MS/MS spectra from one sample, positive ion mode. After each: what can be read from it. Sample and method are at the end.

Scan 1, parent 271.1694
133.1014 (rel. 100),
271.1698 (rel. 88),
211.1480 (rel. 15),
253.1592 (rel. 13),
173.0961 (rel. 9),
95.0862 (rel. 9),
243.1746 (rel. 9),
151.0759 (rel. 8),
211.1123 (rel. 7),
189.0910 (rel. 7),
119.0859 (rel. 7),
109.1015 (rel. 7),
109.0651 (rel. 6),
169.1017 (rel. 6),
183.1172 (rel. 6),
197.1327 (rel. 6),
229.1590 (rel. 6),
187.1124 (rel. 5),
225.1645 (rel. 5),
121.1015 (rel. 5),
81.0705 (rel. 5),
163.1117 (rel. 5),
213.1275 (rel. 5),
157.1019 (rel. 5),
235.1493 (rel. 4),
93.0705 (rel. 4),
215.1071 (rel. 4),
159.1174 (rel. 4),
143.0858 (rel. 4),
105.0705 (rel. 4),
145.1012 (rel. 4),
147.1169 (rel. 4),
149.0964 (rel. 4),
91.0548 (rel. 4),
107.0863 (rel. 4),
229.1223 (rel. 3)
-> The ion is C18H23O2+. It comes off at 633 s.
Fragment ions: 271.1698 C18H23O2+ (precursor); 253.1592 C18H21O+ loss of H2O; 243.1746 C17H23O+ loss of CO; 235.1493 C18H19+ loss of 2 H2O; 229.1590 C16H21O+ loss of C2H2O; 225.1645 C17H21+ loss of CH2O2; 215.1071 C14H15O2+ loss of C4H8; 213.1275 C15H17O+ loss of C3H6O; 211.1480 C16H19+ loss of C2H4O2; 211.1123 C15H15O+ loss of C3H8O; 197.1327 C15H17+ loss of C3H6O2; 189.0910 C12H13O2+ loss of C6H10; 187.1124 C13H15O+ loss of C5H8O; 183.1172 C14H15+ loss of C4H8O2; 173.0961 C12H13O+ loss of C6H10O; 169.1017 C13H13+; 163.1117 C11H15O+; 159.1174 C12H15+; 157.1019 C12H13+; 151.0759 C9H11O2+; 143.0858 C11H11+; 133.1014 C10H13+; 121.1015 C9H13+; 119.0859 C9H11+; 109.1015 C8H13+; 109.0651 C7H9O+; 95.0862 C7H11+; 93.0705 C7H9+; 81.0705 C6H9+

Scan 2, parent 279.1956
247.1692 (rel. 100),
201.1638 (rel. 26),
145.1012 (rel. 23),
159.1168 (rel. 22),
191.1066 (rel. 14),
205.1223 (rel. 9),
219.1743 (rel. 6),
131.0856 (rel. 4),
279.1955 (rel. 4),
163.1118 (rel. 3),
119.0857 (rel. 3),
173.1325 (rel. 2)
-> The ion is C17H27O3+. It comes off at 619 s.
Fragment ions: 279.1955 C17H27O3+ (precursor); 247.1692 C16H23O2+ loss of CH4O; 219.1743 C15H23O+ loss of C2H4O2; 205.1223 C13H17O2+ loss of C4H10O; 201.1638 C15H21+ loss of C2H6O3; 191.1066 C12H15O2+ loss of C5H12O; 159.1168 C12H15+; 145.1012 C11H13+; 131.0856 C10H11+

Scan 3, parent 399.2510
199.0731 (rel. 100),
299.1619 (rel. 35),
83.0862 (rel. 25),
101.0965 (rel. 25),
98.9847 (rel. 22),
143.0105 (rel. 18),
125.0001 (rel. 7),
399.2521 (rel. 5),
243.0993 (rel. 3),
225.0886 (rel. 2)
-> [M+H]+ of Tri(butoxyethyl)phosphate (C18H39O7P); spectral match. C(COP(=O)(OCCOCCCC)OCCOCCCC)OCCCC. (Organic acids and derivatives / Organic phosphoric acids and derivatives). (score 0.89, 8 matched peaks). It comes off at 624 s.
Fragment ions: 399.2521 C18H40O7P+ (precursor); 299.1619 C12H28O6P+ (*OP(=O)(OCCOCCCC)OCCOCCCC); 243.0993 C8H20O6P+; 225.0886 C8H18O5P+; 199.0731 C6H16O5P+; 143.0105 C2H8O5P+; 125.0001 C2H6O4P+; 101.0965 C6H13O+ (*CCOCCCC); 98.9847 H4O4P+; 83.0862 C6H11+

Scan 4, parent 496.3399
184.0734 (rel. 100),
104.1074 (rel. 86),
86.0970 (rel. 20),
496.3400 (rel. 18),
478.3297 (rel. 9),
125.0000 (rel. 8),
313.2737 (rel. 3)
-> Fragments are those of a lysophosphatidylcholine. Mass fits LPC 16:0, C24H50NO7P, as [M+H]+. It comes off at 615 s.
Fragment ions: 496.3400 C24H51NO7P+ (precursor); 478.3297 C24H49NO6P+ loss of H2O; 184.0734 C5H15NO4P+; 125.0000 C2H6O4P+; 104.1074 C5H14NO+; 86.0970 C5H12N+

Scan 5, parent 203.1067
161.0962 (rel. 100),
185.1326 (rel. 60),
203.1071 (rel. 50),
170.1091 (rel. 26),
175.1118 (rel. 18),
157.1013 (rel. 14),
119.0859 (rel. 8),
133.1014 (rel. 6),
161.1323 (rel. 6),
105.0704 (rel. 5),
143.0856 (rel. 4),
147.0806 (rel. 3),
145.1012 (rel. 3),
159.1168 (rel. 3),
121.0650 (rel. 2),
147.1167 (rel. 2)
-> The ion is C13H15O2+. It comes off at 621 s.
Fragment ions: 203.1071 C13H15O2+ (precursor); 175.1118 C12H15O+ loss of CO; 161.0962 C11H13O+ loss of C2H2O; 157.1013 C12H13+ loss of CH2O2; 133.1014 C10H13+ loss of C3H2O2; 119.0859 C9H11+ loss of C4H4O2; 105.0704 C8H9+ loss of C5H6O2

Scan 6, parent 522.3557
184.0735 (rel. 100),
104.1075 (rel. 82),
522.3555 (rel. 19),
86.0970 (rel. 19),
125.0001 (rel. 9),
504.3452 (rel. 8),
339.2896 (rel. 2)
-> Fragments are those of a lysophosphatidylcholine. Mass fits LPC 18:1, C26H52NO7P, as [M+H]+. The chain is known only by its carbons and double bonds. It comes off at 621 s.
Fragment ions: 522.3555 C26H53NO7P+ (precursor); 504.3452 C26H51NO6P+ loss of H2O; 184.0735 C5H15NO4P+; 125.0001 C2H6O4P+; 104.1075 C5H14NO+; 86.0970 C5H12N+

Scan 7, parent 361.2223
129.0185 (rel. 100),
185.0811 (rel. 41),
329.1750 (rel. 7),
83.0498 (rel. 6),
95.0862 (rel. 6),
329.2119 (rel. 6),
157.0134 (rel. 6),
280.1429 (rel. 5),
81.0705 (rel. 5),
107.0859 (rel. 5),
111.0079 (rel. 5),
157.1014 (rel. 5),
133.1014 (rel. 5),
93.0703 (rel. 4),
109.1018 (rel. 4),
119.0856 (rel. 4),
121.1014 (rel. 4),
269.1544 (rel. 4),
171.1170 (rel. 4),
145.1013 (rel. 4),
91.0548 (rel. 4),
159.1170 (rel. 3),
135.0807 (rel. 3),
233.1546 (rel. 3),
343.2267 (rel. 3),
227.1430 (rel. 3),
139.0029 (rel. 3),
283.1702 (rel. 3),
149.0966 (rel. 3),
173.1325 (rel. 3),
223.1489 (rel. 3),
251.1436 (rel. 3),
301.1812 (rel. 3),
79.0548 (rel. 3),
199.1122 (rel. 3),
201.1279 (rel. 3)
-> [M+H]+ of C18H32O7: Tributyl citrate, CCCCOC(=O)CC(O)(CC(=O)OCCCC)C(=O)OCCCC, or an isomer much like it. Class: Carboxylic acids and derivatives. It comes off at 632 s.
Fragment ions: 185.0811 C9H13O4+; 157.1014 C12H13+; 157.0134 C6H5O5+; 133.1014 C10H13+; 129.0185 C5H5O4+; 121.1014 C9H13+; 119.0856 C9H11+; 111.0079 C5H3O3+; 109.1018 C8H13+; 107.0859 C8H11+; 95.0862 C7H11+; 93.0703 C7H9+; 83.0498 C5H7O+; 81.0705 C6H9+
Candidates for C18H32O7 [M+H]+, with the chance of each: 28% Tributyl citrate, CCCCOC(=O)CC(O)(CC(=O)OCCCC)C(=O)OCCCC; 4% tris(2-methylpropyl) 2-hydroxypropane-1,2,3-tricarboxylate, CC(C)COC(=O)CC(O)(CC(=O)OCC(C)C)C(=O)OCC(C)C; 68% other

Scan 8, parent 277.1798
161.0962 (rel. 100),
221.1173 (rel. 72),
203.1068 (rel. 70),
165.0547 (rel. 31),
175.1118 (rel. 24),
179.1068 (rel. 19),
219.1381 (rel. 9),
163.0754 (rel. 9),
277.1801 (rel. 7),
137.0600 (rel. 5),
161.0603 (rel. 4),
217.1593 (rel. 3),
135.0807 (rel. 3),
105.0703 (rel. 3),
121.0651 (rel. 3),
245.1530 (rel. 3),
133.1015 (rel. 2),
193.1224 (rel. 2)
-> The ion is C17H25O3+. It comes off at 621 s.
Fragment ions: 277.1801 C17H25O3+ (precursor); 221.1173 C13H17O3+ loss of C4H8; 219.1381 C14H19O2+ loss of C3H6O; 203.1068 C13H15O2+ loss of C4H10O; 179.1068 C11H15O2+ loss of C6H10O; 175.1118 C12H15O+; 165.0547 C9H9O3+; 163.0754 C10H11O2+; 161.0962 C11H13O+; 137.0600 C8H9O2+

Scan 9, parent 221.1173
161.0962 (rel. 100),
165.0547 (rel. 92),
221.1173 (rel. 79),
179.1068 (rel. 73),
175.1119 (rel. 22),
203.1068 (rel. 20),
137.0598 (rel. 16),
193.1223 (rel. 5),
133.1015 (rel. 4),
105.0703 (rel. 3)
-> The ion is C13H17O3+. It comes off at 620 s.
Fragment ions: 221.1173 C13H17O3+ (precursor); 203.1068 C13H15O2+ loss of H2O; 193.1223 C12H17O2+ loss of CO; 179.1068 C11H15O2+ loss of C2H2O; 175.1119 C12H15O+ loss of CH2O2; 165.0547 C9H9O3+ loss of C4H8; 161.0962 C11H13O+ loss of C2H4O2; 137.0598 C8H9O2+ loss of C5H8O; 133.1015 C10H13+ loss of C3H4O3

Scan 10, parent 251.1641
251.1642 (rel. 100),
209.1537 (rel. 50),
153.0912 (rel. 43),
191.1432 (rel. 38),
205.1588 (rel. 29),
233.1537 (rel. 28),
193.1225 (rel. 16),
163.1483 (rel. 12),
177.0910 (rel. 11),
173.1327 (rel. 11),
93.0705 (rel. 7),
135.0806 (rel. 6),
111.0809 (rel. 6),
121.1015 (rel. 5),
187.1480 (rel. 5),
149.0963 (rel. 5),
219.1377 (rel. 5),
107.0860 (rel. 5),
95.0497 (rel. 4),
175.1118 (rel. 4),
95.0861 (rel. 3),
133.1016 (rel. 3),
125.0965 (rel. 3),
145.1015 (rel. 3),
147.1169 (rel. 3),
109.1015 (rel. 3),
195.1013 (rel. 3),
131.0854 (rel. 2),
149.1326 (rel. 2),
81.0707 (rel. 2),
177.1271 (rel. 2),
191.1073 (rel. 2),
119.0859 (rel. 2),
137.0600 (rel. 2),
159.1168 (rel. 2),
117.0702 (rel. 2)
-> Likely formula C15H22O3 ([M+H]+, ion C15H23O3+). It comes off at 615 s.
Fragment ions: 251.1642 C15H23O3+ (precursor); 233.1537 C15H21O2+ loss of H2O; 209.1537 C13H21O2+ loss of C2H2O; 205.1588 C14H21O+ loss of CH2O2; 195.1013 C11H15O3+ loss of C4H8; 193.1225 C12H17O2+ loss of C3H6O; 191.1432 C13H19O+ loss of C2H4O2; 191.1073 C12H15O2+ loss of C3H8O; 187.1480 C14H19+ loss of CH2O2 + H2O; 177.1271 C12H17O+ loss of C3H6O2; 177.0910 C11H13O2+ loss of C4H10O; 175.1118 C12H15O+ loss of C3H8O2; 173.1327 C13H17+ loss of C2H6O3; 163.1483 C12H19+ loss of C3H4O3; 153.0912 C9H13O2+ loss of C6H10O; 149.1326 C11H17+; 149.0963 C10H13O+; 147.1169 C11H15+; 145.1015 C11H13+; 137.0600 C8H9O2+; 135.0806 C9H11O+; 133.1016 C10H13+; 131.0854 C10H11+; 125.0965 C8H13O+; 121.1015 C9H13+; 119.0859 C9H11+; 111.0809 C7H11O+; 109.1015 C8H13+; 107.0860 C8H11+; 95.0861 C7H11+; 95.0497 C6H7O+; 93.0705 C7H9+; 81.0707 C6H9+

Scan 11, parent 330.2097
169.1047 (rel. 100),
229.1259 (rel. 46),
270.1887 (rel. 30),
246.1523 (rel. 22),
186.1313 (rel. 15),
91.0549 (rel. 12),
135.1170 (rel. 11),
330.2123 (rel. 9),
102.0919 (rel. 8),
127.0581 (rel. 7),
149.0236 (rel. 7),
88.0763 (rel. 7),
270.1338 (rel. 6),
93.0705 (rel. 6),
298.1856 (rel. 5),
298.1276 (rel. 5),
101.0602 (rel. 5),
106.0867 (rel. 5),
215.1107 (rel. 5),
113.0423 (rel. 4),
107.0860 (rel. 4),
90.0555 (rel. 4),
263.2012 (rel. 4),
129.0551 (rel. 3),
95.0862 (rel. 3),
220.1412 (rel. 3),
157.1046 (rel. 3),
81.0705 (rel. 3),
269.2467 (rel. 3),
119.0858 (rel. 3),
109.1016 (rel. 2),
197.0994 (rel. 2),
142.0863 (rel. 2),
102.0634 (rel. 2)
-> Likely formula C17H31NO3S ([M+H]+, ion C17H32NO3S+). It comes off at 629 s.
Fragment ions: 330.2123 C17H32NO3S+ (precursor); 270.1887 C15H28NOS+ loss of C2H4O2; 246.1523 C12H24NO2S+ loss of C5H8O; 229.1259 C12H21O2S+; 215.1107 C11H19O2S+; 186.1313 C10H20NS+; 169.1047 C10H17S+; 135.1170 C10H15+; 127.0581 C7H11S+; 113.0423 C6H9S+; 107.0860 C8H11+; 106.0867 C4H12NO2+; 102.0919 C5H12NO+; 101.0602 C5H9O2+; 93.0705 C7H9+; 91.0549 C7H7+; 88.0763 C4H10NO+

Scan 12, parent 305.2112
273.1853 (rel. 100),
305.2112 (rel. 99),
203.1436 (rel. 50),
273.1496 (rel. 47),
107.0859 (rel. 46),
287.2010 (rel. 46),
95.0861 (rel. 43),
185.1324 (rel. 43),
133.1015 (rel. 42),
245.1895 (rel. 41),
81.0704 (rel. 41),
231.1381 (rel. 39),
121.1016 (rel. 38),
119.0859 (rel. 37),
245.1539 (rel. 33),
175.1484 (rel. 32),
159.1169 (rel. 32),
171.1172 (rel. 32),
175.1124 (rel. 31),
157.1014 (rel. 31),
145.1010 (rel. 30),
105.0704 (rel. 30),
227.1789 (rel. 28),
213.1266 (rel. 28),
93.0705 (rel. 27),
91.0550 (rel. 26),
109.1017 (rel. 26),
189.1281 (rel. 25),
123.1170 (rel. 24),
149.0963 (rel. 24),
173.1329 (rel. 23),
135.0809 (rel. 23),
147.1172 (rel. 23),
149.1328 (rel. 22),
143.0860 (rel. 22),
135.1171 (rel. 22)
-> The ion is C19H29O3+. It comes off at 628 s.
Fragment ions: 305.2112 C19H29O3+ (precursor); 287.2010 C19H27O2+ loss of H2O; 273.1853 C18H25O2+ loss of CH4O; 245.1539 C16H21O2+ loss of C3H8O; 231.1381 C15H19O2+ loss of C4H10O; 203.1436 C14H19O+; 189.1281 C13H17O+; 185.1324 C14H17+; 175.1484 C13H19+; 175.1124 C12H15O+; 173.1329 C13H17+; 171.1172 C13H15+; 159.1169 C12H15+; 157.1014 C12H13+; 149.1328 C11H17+; 149.0963 C10H13O+; 147.1172 C11H15+; 145.1010 C11H13+; 143.0860 C11H11+; 135.1171 C10H15+; 135.0809 C9H11O+; 133.1015 C10H13+; 123.1170 C9H15+; 121.1016 C9H13+; 119.0859 C9H11+; 109.1017 C8H13+; 107.0859 C8H11+; 105.0704 C8H9+; 95.0861 C7H11+; 93.0705 C7H9+; 91.0550 C7H7+; 81.0704 C6H9+

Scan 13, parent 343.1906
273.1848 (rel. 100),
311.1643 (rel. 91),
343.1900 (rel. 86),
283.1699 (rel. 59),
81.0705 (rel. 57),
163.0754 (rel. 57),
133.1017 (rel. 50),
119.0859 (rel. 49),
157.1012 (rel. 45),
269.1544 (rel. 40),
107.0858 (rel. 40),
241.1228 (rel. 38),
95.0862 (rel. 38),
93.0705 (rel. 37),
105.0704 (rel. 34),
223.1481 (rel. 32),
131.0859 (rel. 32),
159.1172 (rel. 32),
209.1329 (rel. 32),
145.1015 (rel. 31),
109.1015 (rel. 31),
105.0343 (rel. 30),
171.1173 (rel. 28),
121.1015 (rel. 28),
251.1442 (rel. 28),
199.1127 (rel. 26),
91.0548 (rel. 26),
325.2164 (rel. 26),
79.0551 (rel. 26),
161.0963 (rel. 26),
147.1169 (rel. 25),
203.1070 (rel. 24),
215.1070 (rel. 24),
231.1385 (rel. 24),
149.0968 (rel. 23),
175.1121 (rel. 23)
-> The ion is C21H27O4+. It comes off at 630 s.
Fragment ions: 343.1900 C21H27O4+ (precursor); 311.1643 C20H23O3+ loss of CH4O; 283.1699 C19H23O2+ loss of C2H4O2; 273.1848 C18H25O2+ loss of C3H2O2; 269.1544 C18H21O2+ loss of C3H6O2; 251.1442 C18H19O+ loss of C3H8O3; 241.1228 C16H17O2+; 231.1385 C15H19O2+; 223.1481 C17H19+; 215.1070 C14H15O2+; 209.1329 C16H17+; 203.1070 C13H15O2+; 199.1127 C14H15O+; 175.1121 C12H15O+; 171.1173 C13H15+; 163.0754 C10H11O2+; 161.0963 C11H13O+; 159.1172 C12H15+; 157.1012 C12H13+; 149.0968 C10H13O+; 147.1169 C11H15+; 145.1015 C11H13+; 133.1017 C10H13+; 131.0859 C10H11+; 121.1015 C9H13+; 119.0859 C9H11+; 109.1015 C8H13+; 107.0858 C8H11+; 105.0704 C8H9+; 105.0343 C7H5O+; 95.0862 C7H11+; 93.0705 C7H9+; 91.0548 C7H7+; 81.0705 C6H9+; 79.0551 C6H7+

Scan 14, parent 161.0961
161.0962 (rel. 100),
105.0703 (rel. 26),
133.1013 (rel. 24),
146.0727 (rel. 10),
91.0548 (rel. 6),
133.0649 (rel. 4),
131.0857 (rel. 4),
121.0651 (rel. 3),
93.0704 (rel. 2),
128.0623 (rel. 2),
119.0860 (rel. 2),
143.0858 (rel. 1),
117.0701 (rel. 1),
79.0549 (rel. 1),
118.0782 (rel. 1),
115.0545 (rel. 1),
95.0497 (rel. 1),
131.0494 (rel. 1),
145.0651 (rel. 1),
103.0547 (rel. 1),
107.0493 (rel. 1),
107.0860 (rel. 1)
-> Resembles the [M+H]+ spectrum of 4-Phenyl-3-buten-2-one (CC(=O)C=Cc1ccccc1, m/z 147.0804); the precursor differs by +CH2. Ion C11H13O+, neutral C11H12O. Probably one more CH2 (methylated form or homolog); the site is not known. Treat the relationship as a lead only. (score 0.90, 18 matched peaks) Co-elutes with scan 8, which gives this ion as a fragment: possibly formed in the source. It comes off at 620 s.
Fragment ions: 161.0962 C11H13O+ (precursor); 146.0727 C10H10O+•; 145.0651 C10H9O+ loss of CH4; 143.0858 C11H11+ loss of H2O; 133.1013 C10H13+ loss of CO; 131.0857 C10H11+ loss of CH2O; 131.0494 C9H7O+ loss of C2H6; 121.0651 C8H9O+ loss of C3H4; 119.0860 C9H11+ loss of C2H2O; 117.0701 C9H9+ loss of C2H4O; 115.0545 C9H7+ loss of C2H6O; 107.0860 C8H11+ loss of C3H2O; 107.0493 C7H7O+ loss of C4H6; 105.0703 C8H9+ loss of C3H4O; 103.0547 C8H7+ loss of C3H6O; 95.0497 C6H7O+ loss of C5H6; 93.0704 C7H9+ loss of C4H4O; 91.0548 C7H7+ loss of C4H6O; 79.0549 C6H7+ loss of C5H6O

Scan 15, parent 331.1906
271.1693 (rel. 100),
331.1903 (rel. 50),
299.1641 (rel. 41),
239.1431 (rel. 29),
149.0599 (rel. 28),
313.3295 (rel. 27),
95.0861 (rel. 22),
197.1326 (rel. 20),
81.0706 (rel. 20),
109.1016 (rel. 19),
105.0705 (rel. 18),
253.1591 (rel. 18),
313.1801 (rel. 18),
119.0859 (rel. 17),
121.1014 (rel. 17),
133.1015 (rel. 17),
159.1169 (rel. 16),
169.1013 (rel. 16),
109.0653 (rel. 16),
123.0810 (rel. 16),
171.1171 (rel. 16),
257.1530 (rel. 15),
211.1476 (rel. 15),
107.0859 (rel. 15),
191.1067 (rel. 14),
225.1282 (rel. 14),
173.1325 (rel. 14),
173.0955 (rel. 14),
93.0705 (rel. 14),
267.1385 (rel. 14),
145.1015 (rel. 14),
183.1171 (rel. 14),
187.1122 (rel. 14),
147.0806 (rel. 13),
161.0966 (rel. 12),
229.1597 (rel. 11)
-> The ion is C20H27O4+. It comes off at 623 s.
Fragment ions: 331.1903 C20H27O4+ (precursor); 313.1801 C20H25O3+ loss of H2O; 271.1693 C18H23O2+ loss of C2H4O2; 267.1385 C18H19O2+ loss of C2H8O2; 253.1591 C18H21O+ loss of C2H6O3; 239.1431 C17H19O+ loss of C3H8O3; 229.1597 C16H21O+; 225.1282 C16H17O+; 197.1326 C15H17+; 191.1067 C12H15O2+; 187.1122 C13H15O+; 183.1171 C14H15+; 173.1325 C13H17+; 171.1171 C13H15+; 169.1013 C13H13+; 161.0966 C11H13O+; 159.1169 C12H15+; 149.0599 C9H9O2+; 147.0806 C10H11O+; 145.1015 C11H13+; 133.1015 C10H13+; 123.0810 C8H11O+; 121.1014 C9H13+; 119.0859 C9H11+; 109.1016 C8H13+; 109.0653 C7H9O+; 107.0859 C8H11+; 105.0705 C8H9+; 95.0861 C7H11+; 93.0705 C7H9+; 81.0706 C6H9+

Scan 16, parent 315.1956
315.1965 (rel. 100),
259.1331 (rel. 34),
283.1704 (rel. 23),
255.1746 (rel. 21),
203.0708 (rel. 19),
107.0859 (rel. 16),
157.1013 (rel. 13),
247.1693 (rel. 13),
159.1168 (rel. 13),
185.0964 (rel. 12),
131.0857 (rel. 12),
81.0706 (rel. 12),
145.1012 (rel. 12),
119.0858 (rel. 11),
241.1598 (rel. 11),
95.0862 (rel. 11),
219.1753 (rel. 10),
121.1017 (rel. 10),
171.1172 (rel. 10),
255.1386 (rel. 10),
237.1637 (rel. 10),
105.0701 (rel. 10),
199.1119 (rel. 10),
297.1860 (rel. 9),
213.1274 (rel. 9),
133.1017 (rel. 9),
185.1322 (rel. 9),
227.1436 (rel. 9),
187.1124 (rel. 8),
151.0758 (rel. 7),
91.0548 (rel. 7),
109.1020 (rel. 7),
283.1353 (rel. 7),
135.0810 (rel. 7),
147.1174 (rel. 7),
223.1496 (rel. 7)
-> The ion is C20H27O3+. It comes off at 633 s.
Fragment ions: 315.1965 C20H27O3+ (precursor); 297.1860 C20H25O2+ loss of H2O; 283.1704 C19H23O2+ loss of CH4O; 259.1331 C16H19O3+ loss of C4H8; 255.1746 C18H23O+ loss of C2H4O2; 255.1386 C17H19O2+ loss of C3H8O; 247.1693 C16H23O2+ loss of C4H4O; 241.1598 C17H21O+ loss of C3H6O2; 237.1637 C18H21+ loss of C2H6O3; 227.1436 C16H19O+ loss of C4H8O2; 223.1496 C17H19+ loss of C3H8O3; 219.1753 C15H23O+ loss of C5H4O2; 213.1274 C15H17O+; 203.0708 C12H11O3+; 199.1119 C14H15O+; 187.1124 C13H15O+; 185.1322 C14H17+; 185.0964 C13H13O+; 171.1172 C13H15+; 159.1168 C12H15+; 157.1013 C12H13+; 151.0758 C9H11O2+; 147.1174 C11H15+; 145.1012 C11H13+; 135.0810 C9H11O+; 133.1017 C10H13+; 131.0857 C10H11+; 121.1017 C9H13+; 119.0858 C9H11+; 109.1020 C8H13+; 107.0859 C8H11+; 105.0701 C8H9+; 95.0862 C7H11+; 91.0548 C7H7+; 81.0706 C6H9+

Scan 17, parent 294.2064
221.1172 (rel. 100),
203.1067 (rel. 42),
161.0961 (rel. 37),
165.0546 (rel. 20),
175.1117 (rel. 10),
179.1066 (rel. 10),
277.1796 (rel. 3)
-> The ion is C17H28NO3+. Class: Benzene and substituted derivatives. It comes off at 620 s.
Fragment ions: 221.1172 C13H17O3+ loss of C4H11N; 179.1066 C11H15O2+; 175.1117 C12H15O+; 165.0546 C9H9O3+; 161.0961 C11H13O+

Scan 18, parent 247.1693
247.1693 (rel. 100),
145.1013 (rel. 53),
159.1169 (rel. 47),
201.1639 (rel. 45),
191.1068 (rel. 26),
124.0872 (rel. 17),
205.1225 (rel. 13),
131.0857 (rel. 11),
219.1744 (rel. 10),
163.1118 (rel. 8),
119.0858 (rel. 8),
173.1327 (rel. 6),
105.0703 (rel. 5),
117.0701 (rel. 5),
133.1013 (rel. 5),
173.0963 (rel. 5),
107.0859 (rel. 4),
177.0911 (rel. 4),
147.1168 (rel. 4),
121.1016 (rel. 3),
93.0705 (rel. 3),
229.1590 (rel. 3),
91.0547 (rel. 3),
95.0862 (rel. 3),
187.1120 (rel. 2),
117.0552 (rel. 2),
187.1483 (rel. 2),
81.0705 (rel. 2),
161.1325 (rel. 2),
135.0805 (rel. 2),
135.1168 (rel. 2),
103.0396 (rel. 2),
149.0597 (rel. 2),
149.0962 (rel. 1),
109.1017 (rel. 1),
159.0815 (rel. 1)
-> The ion is C16H23O2+. It comes off at 619 s.
Fragment ions: 247.1693 C16H23O2+ (precursor); 229.1590 C16H21O+ loss of H2O; 219.1744 C15H23O+ loss of CO; 205.1225 C13H17O2+ loss of C3H6; 201.1639 C15H21+ loss of CH2O2; 191.1068 C12H15O2+ loss of C4H8; 187.1483 C14H19+ loss of C2H4O2; 187.1120 C13H15O+ loss of C3H8O; 177.0911 C11H13O2+ loss of C5H10; 173.1327 C13H17+ loss of C3H6O2; 173.0963 C12H13O+ loss of C4H10O; 163.1118 C11H15O+ loss of C5H8O; 159.1169 C12H15+ loss of C4H8O2; 147.1168 C11H15+; 145.1013 C11H13+; 133.1013 C10H13+; 131.0857 C10H11+; 121.1016 C9H13+; 119.0858 C9H11+; 117.0701 C9H9+; 107.0859 C8H11+; 105.0703 C8H9+; 95.0862 C7H11+; 93.0705 C7H9+; 91.0547 C7H7+

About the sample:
Source given for the study: environmental samples
Acquired on: Q Exactive
Study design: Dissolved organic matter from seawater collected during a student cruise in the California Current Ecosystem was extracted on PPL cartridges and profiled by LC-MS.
Material: seawater dissolved organic matter
Setting: California Current Ecosystem, open ocean
Extract: solid-phase extraction, PPL cartridge
Data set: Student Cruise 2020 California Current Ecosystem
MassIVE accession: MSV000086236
